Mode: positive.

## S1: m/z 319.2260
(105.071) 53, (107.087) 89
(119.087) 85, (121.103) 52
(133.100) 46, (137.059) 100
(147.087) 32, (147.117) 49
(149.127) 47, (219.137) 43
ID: Ion formula C20H31O3+; adduct and structure open. (p = 0.99). RT = 1.2 min Collision energy 20.
Peak formulas, by exact mass: 219.137 C14H19O2+ (loss of C6H12O) | 147.117 C11H15+ (loss of C9H16O3) | 137.059 C8H9O2+ (loss of C12H22O) | 133.100 C10H13+ (loss of C10H18O3) | 119.087 C9H11+ | 105.071 C8H9+

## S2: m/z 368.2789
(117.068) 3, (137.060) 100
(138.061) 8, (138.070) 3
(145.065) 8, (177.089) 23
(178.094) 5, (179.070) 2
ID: Ion formula C21H38NO4+; adduct and structure open. Another ion of the same compound would help confirm this. (p = 0.91). RT = 1.3 min Collision energy 20.
Peak formulas, by exact mass: 145.065 C10H9O+ | 137.060 C8H9O2+

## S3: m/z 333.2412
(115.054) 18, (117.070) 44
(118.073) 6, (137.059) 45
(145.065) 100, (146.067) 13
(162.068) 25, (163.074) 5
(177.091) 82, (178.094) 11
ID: Ion formula C21H33O3+; adduct and structure open. Class: Phenols. (p = 1.00). RT = 1.3 min Collision energy 20.
Peak formulas, by exact mass: 177.091 C11H13O2+ (loss of C10H20O) | 163.074 C10H11O2+ (loss of C11H22O) | 145.065 C10H9O+ (loss of C11H24O2) | 137.059 C8H9O2+ (loss of C13H24O) | 117.070 C9H9+ | 115.054 C9H7+

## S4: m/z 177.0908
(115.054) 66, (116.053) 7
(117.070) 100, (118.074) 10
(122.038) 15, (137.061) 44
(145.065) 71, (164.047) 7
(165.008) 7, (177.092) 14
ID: Ion formula C11H13O2+; adduct and structure open. (p = 1.00) Possibly an in-source product of S2. RT = 1.4 min Collision energy 20.
Peak formulas, by exact mass: 177.092 C11H13O2+ precursor | 145.065 C10H9O+ (loss of CH4O) | 137.061 C8H9O2+ (loss of C3H4) | 117.070 C9H9+ (loss of C2H4O2) | 115.054 C9H7+ (loss of C2H6O2)

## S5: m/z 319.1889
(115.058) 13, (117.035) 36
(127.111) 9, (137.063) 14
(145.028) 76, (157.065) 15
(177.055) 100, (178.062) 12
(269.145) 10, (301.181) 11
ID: C19H27O4+; most likely C19H26O4 as [M+H]+. No structure assigned. (p = 0.95). RT = 1.7 min Collision energy 20.
Chance of each structure for C19H26O4 [M+H]+: 0.44 CCCCCCCC(O)=CC(=O)C=Cc1ccc(O)c(OC)c1 | 0.56 something else
Peak formulas, by exact mass: 301.181 C19H25O3+ (loss of H2O) | 177.055 C10H9O3+ (loss of C9H18O) | 157.065 C11H9O+ (loss of C8H18O3) | 145.028 C9H5O2+ (loss of C10H22O2) | 127.111 C8H15O+ (loss of C11H12O3) | 117.035 C8H5O+

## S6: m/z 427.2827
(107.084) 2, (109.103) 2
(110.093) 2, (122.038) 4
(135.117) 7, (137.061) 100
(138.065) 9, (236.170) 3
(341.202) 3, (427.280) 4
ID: Ion formula C27H39O4+; adduct and structure open. (p = 0.99). RT = 1.9 min Collision energy 20.
Peak formulas, by exact mass: 427.280 C27H39O4+ precursor | 137.061 C8H9O2+ | 135.117 C10H15+

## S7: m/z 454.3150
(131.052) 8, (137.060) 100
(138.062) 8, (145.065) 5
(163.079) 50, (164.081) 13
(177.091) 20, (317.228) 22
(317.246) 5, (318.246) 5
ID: Ion formula C25H44NO6+; adduct and structure open. (p = 0.99). RT = 2.0 min Collision energy 20.
Peak formulas, by exact mass: 317.246 C21H33O2+ (loss of C4H11NO4) | 177.091 C11H13O2+ | 145.065 C10H9O+ | 137.060 C8H9O2+

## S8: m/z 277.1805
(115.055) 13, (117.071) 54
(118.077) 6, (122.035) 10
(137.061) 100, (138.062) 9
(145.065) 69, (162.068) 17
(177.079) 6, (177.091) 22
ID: Ion formula C17H25O3+; adduct and structure open. (p = 1.00). RT = 2.5 min Collision energy 20.
Peak formulas, by exact mass: 177.091 C11H13O2+ (loss of C6H12O) | 145.065 C10H9O+ (loss of C7H16O2) | 137.061 C8H9O2+ (loss of C9H16O) | 117.071 C9H9+ (loss of C8H16O3) | 115.055 C9H7+ (loss of C8H18O3)

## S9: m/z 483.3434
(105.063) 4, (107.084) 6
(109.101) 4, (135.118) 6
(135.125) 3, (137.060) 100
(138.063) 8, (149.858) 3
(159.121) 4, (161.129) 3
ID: Not annotated. RT = 3.2 min Collision energy 20.

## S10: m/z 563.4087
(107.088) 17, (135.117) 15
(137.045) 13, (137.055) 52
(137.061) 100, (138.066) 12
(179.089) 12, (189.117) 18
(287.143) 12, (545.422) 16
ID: Unassigned. RT = 3.4 min Collision energy 20.

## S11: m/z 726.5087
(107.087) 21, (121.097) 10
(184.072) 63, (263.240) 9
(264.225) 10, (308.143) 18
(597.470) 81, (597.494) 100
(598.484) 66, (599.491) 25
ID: Fragments are those of a phosphatidylcholine. Mass fits PC 32:4, C40H72NO8P, as [M+H]+. RT = 3.7 min Collision energy 20.
Peak formulas, by exact mass: 184.072 C5H15NO4P+ | 107.087 C8H11+

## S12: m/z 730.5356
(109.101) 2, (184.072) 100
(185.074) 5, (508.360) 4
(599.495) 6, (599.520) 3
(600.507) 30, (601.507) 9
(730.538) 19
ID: phosphatidylcholine; PC 32:2; C40H76NO8P; [M+H]+. Sum composition; the individual chains are not resolved. RT = 3.8 min Collision energy 20.
Peak formulas, by exact mass: 730.538 C40H77NO8P+ precursor | 600.507 C35H71NO4P+ (loss of C5H6O4) | 184.072 C5H15NO4P+

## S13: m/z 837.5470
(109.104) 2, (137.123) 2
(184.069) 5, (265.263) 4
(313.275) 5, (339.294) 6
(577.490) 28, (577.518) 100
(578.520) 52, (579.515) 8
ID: C43H82O13P+; most likely C43H81O13P as [M+H]+. No structure assigned. (p = 0.97). RT = 3.9 min Collision energy 20.
Peak formulas, by exact mass: 577.518 C37H69O4+ | 313.275 C19H37O3+

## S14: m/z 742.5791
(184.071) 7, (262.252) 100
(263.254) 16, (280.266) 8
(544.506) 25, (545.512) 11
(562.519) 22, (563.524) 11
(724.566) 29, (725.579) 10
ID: C42H80NO9+; most likely C42H79NO9 as [M+H]+. No structure assigned. Class: Sphingolipids. (p = 0.98). RT = 4.1 min Collision energy 20.
Peak formulas, by exact mass: 724.566 C42H78NO8+ (loss of H2O) | 562.519 C36H68NO3+ (loss of C6H12O6) | 544.506 C36H66NO2+ (loss of C6H14O7) | 280.266 C18H34NO+ | 262.252 C18H32N+

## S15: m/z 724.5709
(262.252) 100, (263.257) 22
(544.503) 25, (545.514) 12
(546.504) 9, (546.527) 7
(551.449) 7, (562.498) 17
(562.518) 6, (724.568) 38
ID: Ion formula probably C42H78NO8+. Another ion of the same compound would help confirm this. (p = 0.73) Possibly an in-source product of S14. RT = 4.1 min Collision energy 20.
Peak formulas, by exact mass: 724.568 C42H78NO8+ precursor | 562.518 C36H68NO3+ (loss of C6H10O5) | 562.498 C39H64NO+ (loss of C3H14O7) | 551.449 C30H63O8+ (loss of C12H15N) | 546.527 C36H68NO2+ (loss of C6H10O6) | 545.514 C33H69O5+ (loss of C9H9NO3) | 262.252 C18H32N+

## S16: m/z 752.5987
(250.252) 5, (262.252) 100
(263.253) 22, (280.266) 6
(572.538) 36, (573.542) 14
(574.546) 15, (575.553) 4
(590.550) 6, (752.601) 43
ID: Ion formula C44H82NO8+; adduct and structure open. Class: Sphingolipids. (p = 0.95). RT = 4.5 min Collision energy 20.
Peak formulas, by exact mass: 752.601 C44H82NO8+ precursor | 590.550 C38H72NO3+ (loss of C6H10O5) | 575.553 C42H71+ (loss of C2H11NO8) | 572.538 C38H70NO2+ (loss of C6H12O6) | 280.266 C18H34NO+ | 262.252 C18H32N+ | 250.252 C17H32N+

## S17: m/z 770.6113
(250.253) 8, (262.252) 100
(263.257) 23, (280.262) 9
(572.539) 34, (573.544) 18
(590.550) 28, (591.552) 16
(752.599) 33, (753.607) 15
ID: Lipid HexCer 38:2;O3 (C44H83NO9, [M+H]+); chains and positions are not fixed. (p = 0.99). RT = 4.5 min Collision energy 20.
Peak formulas, by exact mass: 752.599 C44H82NO8+ (loss of H2O) | 591.552 C42H71O+ (loss of C2H13NO8) | 590.550 C38H72NO3+ (loss of C6H12O6) | 572.539 C38H70NO2+ (loss of C6H14O7) | 280.262 C18H34NO+ | 262.252 C18H32N+ | 250.253 C17H32N+

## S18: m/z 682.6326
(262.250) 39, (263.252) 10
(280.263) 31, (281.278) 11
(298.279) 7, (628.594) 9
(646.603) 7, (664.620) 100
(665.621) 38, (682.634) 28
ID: Ion formula C42H84NO5+; adduct and structure open. Class: Sphingolipids. (p = 1.00). RT = 5.3 min Collision energy 20.
Peak formulas, by exact mass: 682.634 C42H84NO5+ precursor | 664.620 C42H82NO4+ (loss of H2O) | 280.263 C18H34NO+ | 262.250 C18H32N+

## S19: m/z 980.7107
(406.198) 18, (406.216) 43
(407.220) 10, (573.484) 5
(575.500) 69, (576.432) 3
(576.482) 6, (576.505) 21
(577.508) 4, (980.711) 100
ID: Not annotated. RT = 5.4 min Collision energy 20.

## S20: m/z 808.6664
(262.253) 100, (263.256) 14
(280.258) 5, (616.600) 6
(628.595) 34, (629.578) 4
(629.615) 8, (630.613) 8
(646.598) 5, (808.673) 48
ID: Ion formula C48H90NO8+; adduct and structure open. (p = 0.99). RT = 5.5 min Collision energy 20.
Peak formulas, by exact mass: 808.673 C48H90NO8+ precursor | 616.600 C41H78NO2+ (loss of C7H12O6) | 262.253 C18H32N+

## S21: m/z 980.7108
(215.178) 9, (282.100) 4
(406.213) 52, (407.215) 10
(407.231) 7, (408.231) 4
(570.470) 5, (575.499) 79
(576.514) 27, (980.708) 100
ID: Unassigned. RT = 5.5 min Collision energy 20.

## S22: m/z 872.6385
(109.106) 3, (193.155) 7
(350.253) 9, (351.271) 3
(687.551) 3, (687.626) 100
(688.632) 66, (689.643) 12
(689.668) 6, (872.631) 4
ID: PS 42:2, C48H90NO10P, [M+H]+; phosphatidylserine by its class-specific fragments. Only the total of carbons and double bonds is known. RT = 5.5 min Collision energy 20.
Peak formulas, by exact mass: 872.631 C48H91NO10P+ precursor | 688.632 C41H87NO4P+ (loss of C7H4O6) | 350.253 C17H36NO6+

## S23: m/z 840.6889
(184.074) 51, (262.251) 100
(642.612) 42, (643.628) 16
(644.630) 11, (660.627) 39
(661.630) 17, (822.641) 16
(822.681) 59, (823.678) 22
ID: Best formula C49H93NO9 as [M+H]+; not identified further. RT = 5.7 min Collision energy 20.
Peak formulas, by exact mass: 822.681 C49H92NO8+ (loss of H2O) | 660.627 C43H82NO3+ (loss of C6H12O6) | 644.630 C43H82NO2+ (loss of C6H12O7) | 643.628 C40H83O5+ (loss of C9H11NO4) | 262.251 C18H32N+

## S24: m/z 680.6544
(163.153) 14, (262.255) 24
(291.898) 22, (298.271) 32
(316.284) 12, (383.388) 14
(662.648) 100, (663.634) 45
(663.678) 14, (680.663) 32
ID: Ion formula probably C43H86NO4+. Class: Sphingolipids. (p = 0.83). RT = 6.2 min Collision energy 20.
Peak formulas, by exact mass: 680.663 C43H86NO4+ precursor | 663.634 C43H83O4+ (loss of NH3) | 662.648 C43H84NO3+ (loss of H2O) | 383.388 C25H51O2+ | 316.284 C18H38NO3+ | 298.271 C18H36NO2+ | 262.255 C18H32N+

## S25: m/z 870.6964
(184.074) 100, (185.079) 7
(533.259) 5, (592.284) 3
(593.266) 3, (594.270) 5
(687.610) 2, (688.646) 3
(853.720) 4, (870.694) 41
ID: PC 42:2, C50H96NO8P, [M+H]+; phosphatidylcholine by its class-specific fragments. RT = 6.2 min Collision energy 20.
Peak formulas, by exact mass: 870.694 C50H97NO8P+ precursor | 184.074 C5H15NO4P+

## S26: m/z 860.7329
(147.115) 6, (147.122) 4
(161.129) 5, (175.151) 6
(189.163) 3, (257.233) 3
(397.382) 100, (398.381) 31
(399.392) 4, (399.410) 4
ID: Ion formula C53H98NO7+; adduct and structure open. Class: Steroids and steroid derivatives. (p = 1.00). RT = 6.6 min Collision energy 20.
Peak formulas, by exact mass: 398.381 C28H48N+ | 397.382 C29H49+

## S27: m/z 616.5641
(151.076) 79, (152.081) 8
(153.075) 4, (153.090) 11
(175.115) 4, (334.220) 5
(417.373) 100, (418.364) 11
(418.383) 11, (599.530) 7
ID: C40H74NO3+; most likely C40H70O3 as [M+NH4]+. No structure assigned. (p = 0.98). RT = 7.4 min Collision energy 20.
Chance of each structure for C40H70O3 [M+NH4]+: 0.14 CCCCCCCCCCCC(=O)Oc1cc2c(c(C)c1C)OC(C)(CCCC(C)CCCC(C)CCCC(C)C)CC2 (in silico) | 0.06 CCCCCCCCCCCC(=O)Oc1cc(C)c2c(c1C)CCC(C)(CCCC(C)CCCC(C)CCCC(C)C)O2 (in silico) | 0.80 something else
Peak formulas, by exact mass: 417.373 C28H49O2+ (loss of C12H25NO) | 153.090 C9H13O2+ | 151.076 C9H11O2+

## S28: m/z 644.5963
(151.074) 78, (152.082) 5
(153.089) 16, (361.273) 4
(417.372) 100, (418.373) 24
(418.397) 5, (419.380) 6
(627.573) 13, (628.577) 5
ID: C42H78NO3+; most likely C42H74O3 as [M+NH4]+. No structure assigned. (p = 0.98). RT = 7.9 min Collision energy 20.
Chance of each structure for C42H74O3 [M+NH4]+: 0.10 CCCCCCCCCCCCCC(=O)Oc1cc2c(c(C)c1C)OC(C)(CCCC(C)CCCC(C)CCCC(C)C)CC2 (in silico) | 0.07 CCCCCCCCCCCCCCCCC1(C)CCc2cc(OC(=O)CCCCCCCCCCCCC)c(C)c(C)c2O1 (in silico) | 0.83 something else
Peak formulas, by exact mass: 627.573 C42H75O3+ (loss of NH3) | 417.372 C28H49O2+ | 361.273 C23H37O3+ | 153.089 C9H13O2+ | 151.074 C9H11O2+

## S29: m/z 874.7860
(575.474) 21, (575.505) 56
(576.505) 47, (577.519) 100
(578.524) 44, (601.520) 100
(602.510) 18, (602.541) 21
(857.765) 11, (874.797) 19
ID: Ion formula C55H104NO6+; adduct and structure open. Class: Glycerolipids. (p = 1.00). RT = 8.6 min Collision energy 20.
Peak formulas, by exact mass: 857.765 C55H101O6+ (loss of NH3) | 602.541 C35H72NO6+ | 602.510 C38H68NO4+ | 601.520 C39H69O4+ | 577.519 C37H69O4+ | 575.505 C37H67O4+

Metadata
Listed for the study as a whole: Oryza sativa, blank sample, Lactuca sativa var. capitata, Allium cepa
MS platform: Waters Xevo G2 Q-Tof
Sample: organism: Zingiber officinale; tissue: rhizome
Dataset: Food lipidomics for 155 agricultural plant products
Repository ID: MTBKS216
